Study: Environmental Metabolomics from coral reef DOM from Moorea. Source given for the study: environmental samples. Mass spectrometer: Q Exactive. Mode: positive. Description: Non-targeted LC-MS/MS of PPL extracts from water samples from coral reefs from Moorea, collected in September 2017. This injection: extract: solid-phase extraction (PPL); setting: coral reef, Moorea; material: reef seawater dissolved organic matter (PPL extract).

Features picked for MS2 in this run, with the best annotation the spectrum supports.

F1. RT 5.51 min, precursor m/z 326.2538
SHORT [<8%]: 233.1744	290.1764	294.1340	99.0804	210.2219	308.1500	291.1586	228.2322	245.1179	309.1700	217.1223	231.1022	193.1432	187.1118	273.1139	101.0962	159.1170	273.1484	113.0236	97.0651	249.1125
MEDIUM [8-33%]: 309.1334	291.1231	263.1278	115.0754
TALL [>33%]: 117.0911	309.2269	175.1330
Peaks explained: 309.2269 C15H33O6+, 175.1330 C9H19O3+, 117.0911 C6H13O2+, 115.0754 C6H11O2+. Ion C15H36NO6+, likely [M+NH4]+ of C15H32O6; structure open. Likely class: Organooxygen compounds. Estimated probability 0.98.

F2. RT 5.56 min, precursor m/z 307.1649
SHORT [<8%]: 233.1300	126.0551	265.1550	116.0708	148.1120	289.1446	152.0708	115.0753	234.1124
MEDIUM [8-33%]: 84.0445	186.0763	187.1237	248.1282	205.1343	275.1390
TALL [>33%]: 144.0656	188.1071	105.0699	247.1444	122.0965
Ion C16H23N2O4+, likely [M+H]+ of C16H22N2O4; structure open. Likely class: Carboxylic acids and derivatives. Estimated probability 0.96.
Possible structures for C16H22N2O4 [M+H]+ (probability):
COC(=O)C(CCC(=O)NCCc1ccccc1)NC(C)=O (in silico), p=21%
something else, p=79%

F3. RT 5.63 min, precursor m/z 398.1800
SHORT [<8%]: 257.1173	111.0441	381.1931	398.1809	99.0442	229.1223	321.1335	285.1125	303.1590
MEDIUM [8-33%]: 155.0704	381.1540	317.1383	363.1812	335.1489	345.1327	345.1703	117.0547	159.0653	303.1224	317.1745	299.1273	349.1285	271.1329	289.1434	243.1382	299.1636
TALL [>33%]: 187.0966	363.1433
Ion C19H28NO8+, likely [M+NH4]+ of C19H24O8; structure open. Estimated probability 0.92.

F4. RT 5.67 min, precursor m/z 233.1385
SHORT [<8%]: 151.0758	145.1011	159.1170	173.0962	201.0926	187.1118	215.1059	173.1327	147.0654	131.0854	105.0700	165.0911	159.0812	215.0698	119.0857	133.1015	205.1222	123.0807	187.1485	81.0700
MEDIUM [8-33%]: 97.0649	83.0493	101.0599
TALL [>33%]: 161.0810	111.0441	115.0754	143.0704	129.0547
Ion C11H21O5+, likely [M+H]+ of C11H20O5; structure open. Likely class: Hydroxy acids and derivatives. Estimated probability 0.97.
Possible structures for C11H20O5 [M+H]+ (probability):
6-O-(4-hydroxybutyl) 1-O-methyl hexanedioate, COC(=O)CCCCC(=O)OCCCCO, p=15%
7-(4-hydroxybutoxy)-7-oxoheptanoic acid, O=C(O)CCCCCC(=O)OCCCCO, p=9%
7-(3-hydroxybutoxy)-7-oxoheptanoic acid, CC(O)CCOC(=O)CCCCCC(=O)O, p=4%
something else, p=72%

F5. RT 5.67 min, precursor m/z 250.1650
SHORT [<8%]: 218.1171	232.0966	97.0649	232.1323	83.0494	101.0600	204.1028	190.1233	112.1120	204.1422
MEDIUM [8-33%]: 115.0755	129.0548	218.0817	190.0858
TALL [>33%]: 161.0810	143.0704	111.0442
Fragments: 161.0810 C7H13O4+, 111.0442 C6H7O2+. Ion C11H24NO5+, likely [M+NH4]+ of C11H20O5; structure open. Estimated probability 0.98.
Possible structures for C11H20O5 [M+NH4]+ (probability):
7-(4-hydroxybutoxy)-7-oxoheptanoic acid, O=C(O)CCCCCC(=O)OCCCCO, p=11%
6-O-(4-hydroxybutyl) 1-O-methyl hexanedioate, COC(=O)CCCCC(=O)OCCCCO, p=8%
something else, p=81%

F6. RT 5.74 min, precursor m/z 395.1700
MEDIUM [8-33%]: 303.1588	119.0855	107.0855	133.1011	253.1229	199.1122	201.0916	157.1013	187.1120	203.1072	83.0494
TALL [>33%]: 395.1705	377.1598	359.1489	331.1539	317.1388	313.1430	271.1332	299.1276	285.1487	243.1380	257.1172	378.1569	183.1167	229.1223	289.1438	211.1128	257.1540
Ion formula C20H27O8+; adduct and structure open. Estimated probability 1.00.

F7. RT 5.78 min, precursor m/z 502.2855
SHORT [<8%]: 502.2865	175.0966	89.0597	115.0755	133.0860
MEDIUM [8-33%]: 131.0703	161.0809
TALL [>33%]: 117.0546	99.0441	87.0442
Ion C21H44NO12+, likely [M+NH4]+ of C21H40O12; structure open. Estimated probability 0.99.
Possible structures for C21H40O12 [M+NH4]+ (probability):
COC(=O)CCOCCOCCOCCOCCOCCOCCOCCOCCC(=O)O, p=28%
COC(=O)CCOCCOCCOCCOCCOCCOCCOCCOCC(=O)OC, p=14%
CC(=O)OCCOCCOCCOCCOCCOCCOCCOCCOCCC(=O)O, p=6%
something else, p=52%

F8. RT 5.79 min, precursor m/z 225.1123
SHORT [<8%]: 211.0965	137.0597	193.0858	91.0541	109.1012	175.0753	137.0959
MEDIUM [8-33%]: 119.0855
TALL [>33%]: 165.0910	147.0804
Ion formula C12H17O4+; adduct and structure open. Estimated probability 1.00.

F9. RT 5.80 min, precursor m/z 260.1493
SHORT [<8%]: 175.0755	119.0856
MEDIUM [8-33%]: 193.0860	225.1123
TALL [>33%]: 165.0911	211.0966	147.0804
Ion formula C12H22NO5+; adduct and structure open. Estimated probability 1.00.

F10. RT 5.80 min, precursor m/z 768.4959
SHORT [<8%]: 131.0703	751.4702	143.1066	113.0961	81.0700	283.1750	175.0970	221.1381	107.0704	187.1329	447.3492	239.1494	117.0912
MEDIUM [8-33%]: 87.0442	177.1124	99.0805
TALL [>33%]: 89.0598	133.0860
Ion C34H74NO17+, likely [M+NH4]+ of C34H70O17; structure open. Likely class: Organooxygen compounds. Estimated probability 0.92.
Possible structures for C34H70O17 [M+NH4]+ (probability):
CCC(CO)(COCCOCCOCCOCCOCCOCCOCCO)COCCOCCOCCOCCOCCOCCOCCO (in silico), p=7%
CCC(COCCOCCOCCOCCO)(COCCOCCOCCOCCOCCO)COCCOCCOCCOCCOCCO (in silico), p=4%
something else, p=89%

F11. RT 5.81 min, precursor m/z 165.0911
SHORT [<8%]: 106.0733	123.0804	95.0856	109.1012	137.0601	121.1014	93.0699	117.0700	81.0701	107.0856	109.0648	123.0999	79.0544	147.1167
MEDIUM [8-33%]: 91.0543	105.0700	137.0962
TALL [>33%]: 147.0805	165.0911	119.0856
Ion formula C10H13O2+; adduct and structure open. Estimated probability 1.00.

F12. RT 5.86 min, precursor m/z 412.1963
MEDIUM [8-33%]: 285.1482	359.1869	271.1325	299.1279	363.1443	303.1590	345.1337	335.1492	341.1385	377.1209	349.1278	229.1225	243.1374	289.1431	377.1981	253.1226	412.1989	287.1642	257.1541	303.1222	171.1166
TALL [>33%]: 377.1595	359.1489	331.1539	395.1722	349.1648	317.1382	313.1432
Ion C20H30NO8+, likely [M+NH4]+ of C20H26O8; structure open. Estimated probability 0.98.

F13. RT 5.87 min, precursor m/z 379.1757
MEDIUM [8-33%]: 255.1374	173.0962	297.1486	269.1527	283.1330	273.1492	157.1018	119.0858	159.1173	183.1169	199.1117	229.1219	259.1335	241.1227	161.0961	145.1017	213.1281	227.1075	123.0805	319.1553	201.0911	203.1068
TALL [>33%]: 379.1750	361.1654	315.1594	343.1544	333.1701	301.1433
Fragments: 361.1654 C20H25O6+, 343.1544 C20H23O5+, 333.1701 C19H25O5+, 315.1594 C19H23O4+. Ion C20H27O7+, likely [M+H]+ of C20H26O7; structure open. Estimated probability 0.93.

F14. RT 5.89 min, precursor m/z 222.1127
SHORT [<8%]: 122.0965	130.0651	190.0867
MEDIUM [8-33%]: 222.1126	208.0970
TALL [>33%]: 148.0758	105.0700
Ion C12H16NO3+, likely [M+H]+ of C12H15NO3; structure open. Likely class: Fatty Acyls. Estimated probability 1.00.
Possible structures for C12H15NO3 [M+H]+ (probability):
methyl 3-oxo-3-(2-phenylethylamino)propanoate, COC(=O)CC(=O)NCCc1ccccc1, p=18%
O=C(O)CCC(=O)NCCc1ccccc1, p=4%
something else, p=78%

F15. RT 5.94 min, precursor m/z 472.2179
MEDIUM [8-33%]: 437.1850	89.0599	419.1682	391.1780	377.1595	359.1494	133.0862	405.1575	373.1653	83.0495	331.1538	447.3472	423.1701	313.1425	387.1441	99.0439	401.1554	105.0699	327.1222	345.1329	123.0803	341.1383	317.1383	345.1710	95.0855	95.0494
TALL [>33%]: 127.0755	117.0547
Ion C22H34NO10+, likely [M+NH4]+ of C22H30O10; structure open. Estimated probability 0.93.

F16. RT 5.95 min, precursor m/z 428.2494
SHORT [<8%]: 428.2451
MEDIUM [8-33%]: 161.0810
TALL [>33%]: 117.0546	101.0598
Ion C18H38NO10+, likely [M+NH4]+ of C18H34O10; structure open. Estimated probability 0.94.
Possible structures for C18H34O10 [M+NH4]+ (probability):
COC(=O)COCCOCCOCCOCCOCCOCCOCC(C)=O (in silico), p=7%
CCOC(=O)CCOCCOCCOCCOCCOCCOCC(=O)OC, p=6%
something else, p=87%

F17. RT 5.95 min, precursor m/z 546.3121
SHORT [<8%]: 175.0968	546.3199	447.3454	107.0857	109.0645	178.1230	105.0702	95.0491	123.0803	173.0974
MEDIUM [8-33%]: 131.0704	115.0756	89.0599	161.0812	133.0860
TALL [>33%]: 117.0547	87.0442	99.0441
Ion C23H48NO13+, likely [M+NH4]+ of C23H44O13; structure open. Likely class: Carboxylic acids and derivatives. Estimated probability 0.97.
Possible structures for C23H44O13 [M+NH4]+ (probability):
COC(=O)CCOCCOCCOCCOCCOCCOCCOCCOCCOCCC(=O)O, p=18%
COC(=O)CCOCCOCCOCCOCCOCCOCCOCCOCCOCC(=O)OC, p=6%
something else, p=76%

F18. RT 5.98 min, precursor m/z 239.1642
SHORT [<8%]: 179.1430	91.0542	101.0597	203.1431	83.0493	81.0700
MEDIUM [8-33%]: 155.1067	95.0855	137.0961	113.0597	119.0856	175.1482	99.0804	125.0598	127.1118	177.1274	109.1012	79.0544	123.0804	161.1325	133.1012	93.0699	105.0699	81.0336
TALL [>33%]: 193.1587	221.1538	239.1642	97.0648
Ion formula C14H23O3+; adduct and structure open. Estimated probability 1.00.

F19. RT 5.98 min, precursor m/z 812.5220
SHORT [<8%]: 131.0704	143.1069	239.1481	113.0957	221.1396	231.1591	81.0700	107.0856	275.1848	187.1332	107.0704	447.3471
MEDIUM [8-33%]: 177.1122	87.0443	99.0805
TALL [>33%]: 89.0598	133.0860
Ion C36H78NO18+, likely [M+NH4]+ of C36H74O18; structure open. Likely class: Organooxygen compounds. Estimated probability 0.91.
Possible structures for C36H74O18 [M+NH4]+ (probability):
CCC(COCCOCCOCCOCCOCCO)(COCCOCCOCCOCCOCCO)COCCOCCOCCOCCOCCO, p=30%
CCC(COCCOCCOCCOCCO)(COCCOCCOCCOCCO)COCCOCCOCCOCCOCCOCCOCCO (in silico), p=5%
CCC(CO)(COCCOCCOCCOCCOCCOCCOCCO)COCCOCCOCCOCCOCCOCCOCCOCCO (in silico), p=4%
something else, p=61%

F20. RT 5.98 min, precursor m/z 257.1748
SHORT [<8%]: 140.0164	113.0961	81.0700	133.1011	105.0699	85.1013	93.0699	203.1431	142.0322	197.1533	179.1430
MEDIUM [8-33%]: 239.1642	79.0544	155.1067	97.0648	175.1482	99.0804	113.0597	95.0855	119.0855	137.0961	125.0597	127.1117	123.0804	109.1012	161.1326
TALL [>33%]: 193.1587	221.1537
Ion formula C14H25O4+; adduct and structure open. Estimated probability 1.00.

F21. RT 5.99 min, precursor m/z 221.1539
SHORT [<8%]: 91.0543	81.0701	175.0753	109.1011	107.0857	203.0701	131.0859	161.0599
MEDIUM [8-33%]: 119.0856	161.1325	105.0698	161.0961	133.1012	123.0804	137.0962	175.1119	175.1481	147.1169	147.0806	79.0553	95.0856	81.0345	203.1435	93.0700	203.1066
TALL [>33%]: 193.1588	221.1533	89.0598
Ion formula C14H21O2+; adduct and structure open. Estimated probability 1.00. Co-elutes with F18, which gives this ion as a fragment: possibly formed in the source.

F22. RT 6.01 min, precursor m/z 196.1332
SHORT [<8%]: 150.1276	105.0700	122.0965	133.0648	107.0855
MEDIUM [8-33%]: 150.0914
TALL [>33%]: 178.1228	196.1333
Peaks explained: 178.1228 C11H16NO+, 150.0914 C9H12NO+. Ion formula C11H18NO2+; adduct and structure open. Estimated probability 1.00.
